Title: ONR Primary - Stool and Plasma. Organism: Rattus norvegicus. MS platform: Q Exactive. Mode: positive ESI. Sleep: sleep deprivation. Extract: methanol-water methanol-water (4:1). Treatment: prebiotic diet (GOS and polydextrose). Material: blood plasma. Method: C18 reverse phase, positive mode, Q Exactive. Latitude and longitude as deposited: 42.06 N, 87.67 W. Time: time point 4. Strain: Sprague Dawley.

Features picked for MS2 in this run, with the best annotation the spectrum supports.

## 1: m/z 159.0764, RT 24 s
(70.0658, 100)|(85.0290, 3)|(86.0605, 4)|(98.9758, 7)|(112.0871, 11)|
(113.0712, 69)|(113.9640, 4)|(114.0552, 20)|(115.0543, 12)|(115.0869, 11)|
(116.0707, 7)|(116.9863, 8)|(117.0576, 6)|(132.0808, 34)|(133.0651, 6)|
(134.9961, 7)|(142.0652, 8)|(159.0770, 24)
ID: Ion formula C6H11N2O3+; adduct and structure open. (p = 0.99).
Peaks:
- 70.0658 = C4H8N+ (loss of C2H3NO3)
- 113.0712 = C5H9N2O+ (loss of CH2O2)
- 114.0552 = C5H8NO2+ (loss of CH3NO)
- 115.0869 = C5H11N2O+ (loss of CO2)
- 116.0707 = C5H10NO2+ (loss of HNCO)
- 159.0770 = precursor

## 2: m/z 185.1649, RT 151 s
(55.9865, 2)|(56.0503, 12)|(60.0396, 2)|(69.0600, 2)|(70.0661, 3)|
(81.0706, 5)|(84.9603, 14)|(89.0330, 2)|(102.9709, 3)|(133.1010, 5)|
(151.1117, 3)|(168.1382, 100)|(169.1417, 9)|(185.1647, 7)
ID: Ion formula C10H21N2O+; adduct and structure open. (p = 0.99).
Peaks:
- 56.0503 = C3H6N+
- 81.0706 = C6H9+
- 168.1382 = C10H18NO+ (loss of NH3)
- 185.1647 = precursor

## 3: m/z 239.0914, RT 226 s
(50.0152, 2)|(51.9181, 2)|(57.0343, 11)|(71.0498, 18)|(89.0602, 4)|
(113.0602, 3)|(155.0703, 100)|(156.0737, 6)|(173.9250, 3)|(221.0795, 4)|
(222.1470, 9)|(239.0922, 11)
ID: Ion C12H15O5+, likely [M+H]+ of C12H14O5; structure open. (p = 0.92).
Peaks:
- 57.0343 = C3H5O+
- 71.0498 = C4H7O+
- 155.0703 = C8H11O3+ (loss of C4H4O2)
- 239.0922 = precursor

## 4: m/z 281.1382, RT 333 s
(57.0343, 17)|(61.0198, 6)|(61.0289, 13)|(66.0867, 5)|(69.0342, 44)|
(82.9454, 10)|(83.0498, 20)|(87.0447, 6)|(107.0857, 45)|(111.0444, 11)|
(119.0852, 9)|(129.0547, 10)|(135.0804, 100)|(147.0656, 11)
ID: Ion formula C15H21O5+; adduct and structure open. (p = 1.00).
Peaks:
- 57.0343 = C3H5O+
- 61.0289 = C2H5O2+
- 69.0342 = C4H5O+
- 83.0498 = C5H7O+
- 87.0447 = C4H7O2+
- 107.0857 = C8H11+
- 111.0444 = C6H7O2+
- 119.0852 = C9H11+
- 129.0547 = C6H9O3+
- 135.0804 = C9H11O+
- 147.0656 = C6H11O4+
Structure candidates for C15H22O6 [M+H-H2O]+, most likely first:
- Cc1ccc(C2OC(CO)C(O)C(C(O)CO)O2)cc1C, p=0.27
- Cc1ccc(C2OCC(O)C(C(O)C(O)CO)O2)cc1C, p=0.09
- Cc1ccc(C2OCC(O)C(C(O)C(O)CO)O2)c(C)c1, p=0.07
- something else, p=0.57

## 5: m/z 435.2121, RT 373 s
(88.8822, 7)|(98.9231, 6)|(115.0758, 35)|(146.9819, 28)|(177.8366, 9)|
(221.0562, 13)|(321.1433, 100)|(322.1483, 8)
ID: Ion C18H37NaO8P+, likely [M+Na]+ of C18H37O8P; structure open. (p = 0.96).
Peaks:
- 115.0758 = C6H11O2+
- 146.9819 = C2H5NaO4P+
- 221.0562 = C6H15NaO5P+
- 321.1433 = C12H27NaO6P+
Structure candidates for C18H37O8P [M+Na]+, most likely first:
- bis(2-butoxyethyl) 2-(4-oxobutoxy)ethyl phosphate, CCCCOCCOP(=O)(OCCOCCCC)OCCOCCCC=O, p=0.11
- CCCCOCCOP(=O)(OCCOCCCC)OCCOC(=O)CCC (in silico), p=0.08
- CCCCOCCOP(=O)(OCCOCCCC)OCCOC(=O)C(C)C (in silico), p=0.03
- something else, p=0.78

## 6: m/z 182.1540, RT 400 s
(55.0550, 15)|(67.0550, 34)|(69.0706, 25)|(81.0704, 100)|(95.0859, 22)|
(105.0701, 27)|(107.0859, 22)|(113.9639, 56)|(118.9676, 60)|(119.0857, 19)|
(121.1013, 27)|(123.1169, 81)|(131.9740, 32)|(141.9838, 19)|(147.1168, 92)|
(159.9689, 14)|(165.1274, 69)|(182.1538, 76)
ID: Ion formula C11H20NO+; adduct and structure open. (p = 0.97).
Peaks:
- 55.0550 = C4H7+
- 67.0550 = C5H7+
- 69.0706 = C5H9+
- 81.0704 = C6H9+
- 95.0859 = C7H11+ (loss of C4H9NO)
- 105.0701 = C8H9+ (loss of C3H11NO)
- 107.0859 = C8H11+ (loss of C3H9NO)
- 119.0857 = C9H11+ (loss of C2H9NO)
- 121.1013 = C9H13+ (loss of C2H7NO)
- 123.1169 = C9H15+ (loss of C2H5NO)
- 147.1168 = C11H15+ (loss of H2O + NH3)
- 165.1274 = C11H17O+ (loss of NH3)
- 182.1538 = precursor

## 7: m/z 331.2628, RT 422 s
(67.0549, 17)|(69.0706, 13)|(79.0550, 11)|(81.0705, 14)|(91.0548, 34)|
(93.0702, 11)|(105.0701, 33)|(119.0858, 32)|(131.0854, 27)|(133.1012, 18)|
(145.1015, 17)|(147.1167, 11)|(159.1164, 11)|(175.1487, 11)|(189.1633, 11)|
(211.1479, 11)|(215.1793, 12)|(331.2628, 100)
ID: Ion formula C22H35O2+; adduct and structure open. (p = 1.00).
Peaks:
- 67.0549 = C5H7+
- 69.0706 = C5H9+
- 79.0550 = C6H7+
- 81.0705 = C6H9+
- 91.0548 = C7H7+
- 93.0702 = C7H9+
- 105.0701 = C8H9+
- 119.0858 = C9H11+
- 131.0854 = C10H11+
- 133.1012 = C10H13+
- 145.1015 = C11H13+
- 147.1167 = C11H15+
- 159.1164 = C12H15+
- 175.1487 = C13H19+
- 189.1633 = C14H21+
- 215.1793 = C16H23+
- 331.2628 = precursor

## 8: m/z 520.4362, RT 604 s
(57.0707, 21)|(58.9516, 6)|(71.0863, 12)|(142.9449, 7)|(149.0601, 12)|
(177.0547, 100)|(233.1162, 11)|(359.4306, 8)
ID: Ion C32H58NO4+, likely [M+NH4]+ of C32H54O4; structure open. (p = 0.99).
Peaks:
- 57.0707 = C4H9+
- 71.0863 = C5H11+
- 149.0601 = C9H9O2+
- 177.0547 = C10H9O3+
